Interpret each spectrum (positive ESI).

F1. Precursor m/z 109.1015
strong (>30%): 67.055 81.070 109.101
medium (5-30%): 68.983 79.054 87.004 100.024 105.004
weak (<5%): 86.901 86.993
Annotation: Composition C8H13+; not identified further. Confidence 1.00. RT 2.8 min.
Annotated peaks: 67.055: C5H7+ | 79.054: C6H7+ | 81.070: C6H9+ | 109.101: precursor

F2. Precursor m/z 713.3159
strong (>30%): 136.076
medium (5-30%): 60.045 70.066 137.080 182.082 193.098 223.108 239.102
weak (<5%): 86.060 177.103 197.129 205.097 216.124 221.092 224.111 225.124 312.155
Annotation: Composition C34H45N6O11+; not identified further. Likely class: Polypeptides. Confidence 0.99. RT 2.9 min.
Annotated peaks: 60.045: C2H6NO+ | 70.066: C4H8N+ | 136.076: C8H10NO+ | 182.082: C9H12NO3+ | 193.098: C10H13N2O2+ | 205.097: C11H13N2O2+ | 221.092: C11H13N2O3+ | 223.108: C11H15N2O3+

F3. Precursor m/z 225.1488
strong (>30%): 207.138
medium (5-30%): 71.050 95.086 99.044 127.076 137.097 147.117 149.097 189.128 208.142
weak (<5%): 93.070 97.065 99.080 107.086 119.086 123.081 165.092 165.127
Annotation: Composition C13H21O3+; not identified further. Confidence 1.00. RT 3.0 min.
Annotated peaks: 71.050: C4H7O+ | 95.086: C7H11+ | 97.065: C6H9O+ | 99.044: C5H7O2+ | 119.086: C9H11+ | 127.076: C7H11O2+ | 137.097: C9H13O+ | 147.117: C11H15+ | 149.097: C10H13O+ | 165.127: C11H17O+ | 189.128: C13H17O+ | 207.138: C13H19O2+

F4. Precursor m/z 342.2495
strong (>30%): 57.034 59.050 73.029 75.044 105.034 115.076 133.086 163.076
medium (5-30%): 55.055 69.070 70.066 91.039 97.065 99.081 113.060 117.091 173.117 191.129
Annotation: C15H36NO7+; most likely C15H32O7 as [M+NH4]+. No structure assigned. Confidence 0.95. RT 2.7 min.
Structure candidates for C15H32O7 [M+NH4]+, most likely first: CC(O)COCC(COCC(C)OCC(C)O)OCC(C)O (0.10) | other (0.90)
Annotated peaks: 55.055: C4H7+ | 57.034: C3H5O+ | 59.050: C3H7O+ | 69.070: C5H9+ | 73.029: C3H5O2+ | 75.044: C3H7O2+ | 91.039: C3H7O3+ | 97.065: C6H9O+ | 99.081: C6H11O+ | 105.034: C7H5O+ | 113.060: C6H9O2+ | 115.076: C6H11O2+ | 117.091: C6H13O2+ | 133.086: C6H13O3+ | 163.076: C10H11O2+ | 173.117: C9H17O3+

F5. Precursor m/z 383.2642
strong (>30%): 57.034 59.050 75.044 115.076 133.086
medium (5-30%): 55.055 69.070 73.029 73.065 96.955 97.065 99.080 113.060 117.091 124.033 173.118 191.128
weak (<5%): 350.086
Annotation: C18H39O8+; most likely C18H38O8 as [M+H]+. No structure assigned. Likely class: Organooxygen compounds. Confidence 0.85. RT 3.1 min.
Annotated peaks: 55.055: C4H7+ | 57.034: C3H5O+ | 59.050: C3H7O+ | 69.070: C5H9+ | 73.029: C3H5O2+ | 73.065: C4H9O+ | 75.044: C3H7O2+ | 97.065: C6H9O+ | 99.080: C6H11O+ | 113.060: C6H9O2+ | 115.076: C6H11O2+ | 117.091: C6H13O2+ | 133.086: C6H13O3+ | 173.118: C9H17O3+ | 191.128: C9H19O4+

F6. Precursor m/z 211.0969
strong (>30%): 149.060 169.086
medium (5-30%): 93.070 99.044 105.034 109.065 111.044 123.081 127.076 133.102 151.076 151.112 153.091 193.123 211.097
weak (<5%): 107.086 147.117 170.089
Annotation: Composition C11H15O4+; not identified further. Confidence 0.99. RT 2.7 min.
Annotated peaks: 93.070: C7H9+ | 99.044: C5H7O2+ | 105.034: C7H5O+ | 107.086: C8H11+ | 109.065: C7H9O+ | 111.044: C6H7O2+ | 123.081: C8H11O+ | 127.076: C7H11O2+ | 133.102: C10H13+ | 149.060: C9H9O2+ | 151.076: C9H11O2+ | 153.091: C9H13O2+ | 169.086: C9H13O3+ | 211.097: precursor

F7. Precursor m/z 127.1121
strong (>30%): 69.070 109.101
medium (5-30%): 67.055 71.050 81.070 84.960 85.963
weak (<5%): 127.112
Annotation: Composition C8H15O+; not identified further. Confidence 1.00. RT 2.9 min.
Annotated peaks: 67.055: C5H7+ | 69.070: C5H9+ | 71.050: C4H7O+ | 81.070: C6H9+ | 109.101: C8H13+ | 127.112: precursor

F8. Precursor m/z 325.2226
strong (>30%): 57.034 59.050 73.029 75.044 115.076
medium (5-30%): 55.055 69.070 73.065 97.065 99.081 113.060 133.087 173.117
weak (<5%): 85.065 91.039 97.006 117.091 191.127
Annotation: C15H33O7+; most likely C15H32O7 as [M+H]+. No structure assigned. Confidence 0.93. RT 2.7 min.
Structure candidates for C15H32O7 [M+H]+, most likely first: CC(O)COCC(COCC(C)OCC(C)O)OCC(C)O (0.12) | CC(O)COC(C)COCC(O)COC(C)COC(C)CO (0.05) | other (0.83)
Annotated peaks: 55.055: C4H7+ | 57.034: C3H5O+ | 59.050: C3H7O+ | 69.070: C5H9+ | 73.029: C3H5O2+ | 73.065: C4H9O+ | 75.044: C3H7O2+ | 97.065: C6H9O+ | 99.081: C6H11O+ | 113.060: C6H9O2+ | 115.076: C6H11O2+ | 133.087: C6H13O3+ | 173.117: C9H17O3+

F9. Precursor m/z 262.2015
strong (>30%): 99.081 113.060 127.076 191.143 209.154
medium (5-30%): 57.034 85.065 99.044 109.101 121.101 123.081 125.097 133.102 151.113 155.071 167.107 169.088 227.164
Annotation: C13H28NO4+; most likely C13H24O4 as [M+NH4]+. No structure assigned. Confidence 0.99. RT 2.9 min.
Annotated peaks: 57.034: C3H5O+ | 85.065: C5H9O+ | 99.044: C5H7O2+ | 99.081: C6H11O+ | 109.101: C8H13+ | 113.060: C6H9O2+ | 121.101: C9H13+ | 123.081: C8H11O+ | 125.097: C8H13O+ | 127.076: C7H11O2+ | 133.102: C10H13+ | 151.113: C10H15O+ | 167.107: C10H15O2+ | 191.143: C13H19O+ | 209.154: C13H21O2+ | 227.164: C13H23O3+

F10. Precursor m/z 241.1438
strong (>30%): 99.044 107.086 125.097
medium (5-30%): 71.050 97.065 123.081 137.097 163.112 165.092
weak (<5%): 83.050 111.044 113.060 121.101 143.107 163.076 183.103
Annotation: Composition C13H21O4+; not identified further. Confidence 0.99. RT 2.7 min.
Annotated peaks: 71.050: C4H7O+ | 97.065: C6H9O+ | 99.044: C5H7O2+ | 107.086: C8H11+ | 113.060: C6H9O2+ | 123.081: C8H11O+ | 125.097: C8H13O+ | 137.097: C9H13O+ | 163.112: C11H15O+ | 165.092: C10H13O2+

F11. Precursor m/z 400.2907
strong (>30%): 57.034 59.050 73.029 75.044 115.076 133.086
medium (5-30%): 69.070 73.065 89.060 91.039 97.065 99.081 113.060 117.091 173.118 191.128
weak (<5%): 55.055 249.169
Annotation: C18H42NO8+; most likely C18H38O8 as [M+NH4]+. No structure assigned. Confidence 0.98. RT 3.1 min.
Annotated peaks: 55.055: C4H7+ | 57.034: C3H5O+ | 59.050: C3H7O+ | 69.070: C5H9+ | 73.029: C3H5O2+ | 73.065: C4H9O+ | 75.044: C3H7O2+ | 89.060: C4H9O2+ | 91.039: C3H7O3+ | 97.065: C6H9O+ | 99.081: C6H11O+ | 113.060: C6H9O2+ | 115.076: C6H11O2+ | 117.091: C6H13O2+ | 133.086: C6H13O3+ | 173.118: C9H17O3+ | 191.128: C9H19O4+

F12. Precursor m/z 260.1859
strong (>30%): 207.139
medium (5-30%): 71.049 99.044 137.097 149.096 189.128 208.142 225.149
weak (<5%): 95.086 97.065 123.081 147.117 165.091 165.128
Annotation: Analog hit: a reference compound | CC(C)(O)C1CC=C(CCO)C(O)C1 | [M+NH4]+ | delta +42.0106 | +C2H2O. Ion C13H26NO4+, neutral C13H22O4. The link is tentative. RT 3.0 min.
Annotated peaks: 95.086: C7H11+ | 97.065: C6H9O+ | 123.081: C8H11O+ | 137.097: C9H13O+ | 147.117: C11H15+ | 149.096: C10H13O+ | 165.091: C10H13O2+ | 165.128: C11H17O+ | 189.128: C13H17O+ | 207.139: C13H19O2+ | 225.149: C13H21O3+

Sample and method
Organism: Homo sapiens
MS platform: Q Exactive
Method: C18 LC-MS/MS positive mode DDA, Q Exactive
Material: tooth crown (enamel and dentin)
Treatment: no bleaching (control)
Dataset: phase 3 300 human teeth samples
